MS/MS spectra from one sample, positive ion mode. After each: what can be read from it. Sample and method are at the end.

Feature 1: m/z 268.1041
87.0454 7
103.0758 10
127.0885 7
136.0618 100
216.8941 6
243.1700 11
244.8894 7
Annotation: Likely formula C10H13N5O4 ([M+H]+, ion C10H14N5O4+). RT = 0.6 min.
Fragment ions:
- 87.0454: C4H7O2+
- 103.0758: C5H11O2+
- 136.0618: C5H6N5+
Ranked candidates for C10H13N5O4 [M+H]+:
- Adenosine, Nc1ncnc2c1ncn2C1OC(CO)C(O)C1O (0.30)
- none of these (0.70)

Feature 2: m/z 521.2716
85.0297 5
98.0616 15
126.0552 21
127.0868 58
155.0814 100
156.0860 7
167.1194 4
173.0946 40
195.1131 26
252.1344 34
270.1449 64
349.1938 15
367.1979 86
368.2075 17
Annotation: Likely formula C24H36N6O7 ([M+H]+, ion C24H37N6O7+). Likely class: Polypeptides. RT = 0.6 min.
Fragment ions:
- 85.0297: C4H5O2+
- 98.0616: C5H8NO+
- 126.0552: C6H8NO2+
- 127.0868: C6H11N2O+
- 167.1194: C9H15N2O+
- 173.0946: C10H11N3+•
- 195.1131: C10H15N2O2+
- 252.1344: C12H18N3O3+
- 270.1449: C12H20N3O4+
- 349.1938: C22H25N2O2+
- 367.1979: C17H27N4O5+
Ranked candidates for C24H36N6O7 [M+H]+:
- NCC(=O)N1CCCC1C(=O)N1CCCC1C(=O)N1CCCC1C(=O)N1CCCC1C(=O)NCC(=O)O (in silico) (0.19)
- O=C(NCC(=O)N1CCCC1C(=O)N1CCCC1C(=O)NCC(=O)N1CCCC1C(=O)O)C1CCCN1 (0.11)
- none of these (0.70)

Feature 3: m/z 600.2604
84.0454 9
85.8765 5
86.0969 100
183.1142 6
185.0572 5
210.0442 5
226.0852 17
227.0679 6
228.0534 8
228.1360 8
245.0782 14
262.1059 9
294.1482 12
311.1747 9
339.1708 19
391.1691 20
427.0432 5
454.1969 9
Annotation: Likely formula C24H37N7O11 ([M+H]+, ion C24H38N7O11+). RT = 1.6 min.
Fragment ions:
- 84.0454: C4H6NO+
- 86.0969: C5H12N+
- 183.1142: C9H15N2O2+
- 226.0852: C10H8N7+
- 228.0534: C10H6N5O2+
- 228.1360: C10H18N3O3+
- 339.1708: C20H23N2O3+

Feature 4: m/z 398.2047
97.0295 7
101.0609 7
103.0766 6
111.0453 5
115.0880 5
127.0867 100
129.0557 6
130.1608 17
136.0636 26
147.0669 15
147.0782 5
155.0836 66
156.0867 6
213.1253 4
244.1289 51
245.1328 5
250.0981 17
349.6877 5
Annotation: Likely formula C17H27N5O6 ([M+H]+, ion C17H28N5O6+). Likely class: Polypeptides. RT = 0.4 min.
Fragment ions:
- 97.0295: C5H5O2+
- 101.0609: C5H9O2+
- 103.0766: C5H11O2+
- 111.0453: C6H7O2+
- 115.0880: C5H11N2O+
- 127.0867: C6H11N2O+
- 129.0557: C6H9O3+
- 136.0636: C7H8N2O+•
- 147.0669: C7H7N4+
- 213.1253: C10H17N2O3+
- 244.1289: C10H18N3O4+
- 250.0981: C15H12N3O+
Ranked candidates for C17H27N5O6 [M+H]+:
- NCC(=O)N1CCCC1C(=O)N1CCCC1C(=O)NC(CCC(N)=O)C(=O)O (in silico) (0.15)
- none of these (0.85)

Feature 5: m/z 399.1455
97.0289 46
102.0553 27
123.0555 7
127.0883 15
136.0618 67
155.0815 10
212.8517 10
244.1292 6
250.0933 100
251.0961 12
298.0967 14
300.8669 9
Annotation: S-adenosyl-L-methionine, C[S+](CCC(N)C(=O)O)CC1OC(n2cnc3c(N)ncnc32)C(O)C1O or a close isomer (C15H23N6O5S, [M]+). Likely class: 5'-deoxyribonucleosides. RT = 0.4 min.
Fragment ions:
- 97.0289: C5H5O2+
- 102.0553: C4H8NO2+
- 123.0555: C6H7N2O+
- 244.1292: C10H18N3O4+
- 250.0933: C10H12N5O3+
- 298.0967: C11H16N5O3S+
Ranked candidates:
- S-adenosyl-L-methionine, C[S+](CCC(N)C(=O)O)CC1OC(n2cnc3c(N)ncnc32)C(O)C1O as [M+H]+ (0.30)
- C[S+](CCC(N)C(=O)O)C(O)C1OC(n2cnc3c(N)ncnc32)CC1O as [M]+ (0.04)
- C[S+](CC1OC(n2cnc3c(N)ncnc32)C(O)C1O)C(N)CCC(=O)O as [M]+ (0.04)
- none of these (0.62)

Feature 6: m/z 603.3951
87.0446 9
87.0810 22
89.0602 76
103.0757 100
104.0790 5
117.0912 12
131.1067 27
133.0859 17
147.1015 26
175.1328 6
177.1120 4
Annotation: Ion formula probably C28H59O13+. Likely class: Organooxygen compounds. RT = 3.8 min.
Fragment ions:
- 87.0446: C4H7O2+
- 87.0810: C5H11O+
- 89.0602: C4H9O2+
- 103.0757: C5H11O2+
- 117.0912: C6H13O2+
- 131.1067: C7H15O2+
- 147.1015: C7H15O3+
- 175.1328: C9H19O3+
- 177.1120: C8H17O4+

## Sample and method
Organism: Homo sapiens
Instrument: Q Exactive
Preparation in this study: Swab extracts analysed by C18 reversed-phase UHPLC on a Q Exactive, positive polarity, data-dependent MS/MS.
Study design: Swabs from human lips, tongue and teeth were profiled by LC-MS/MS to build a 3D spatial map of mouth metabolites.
Method: C18 RP-UHPLC, Q Exactive, positive mode
Material: mouth swab
Title: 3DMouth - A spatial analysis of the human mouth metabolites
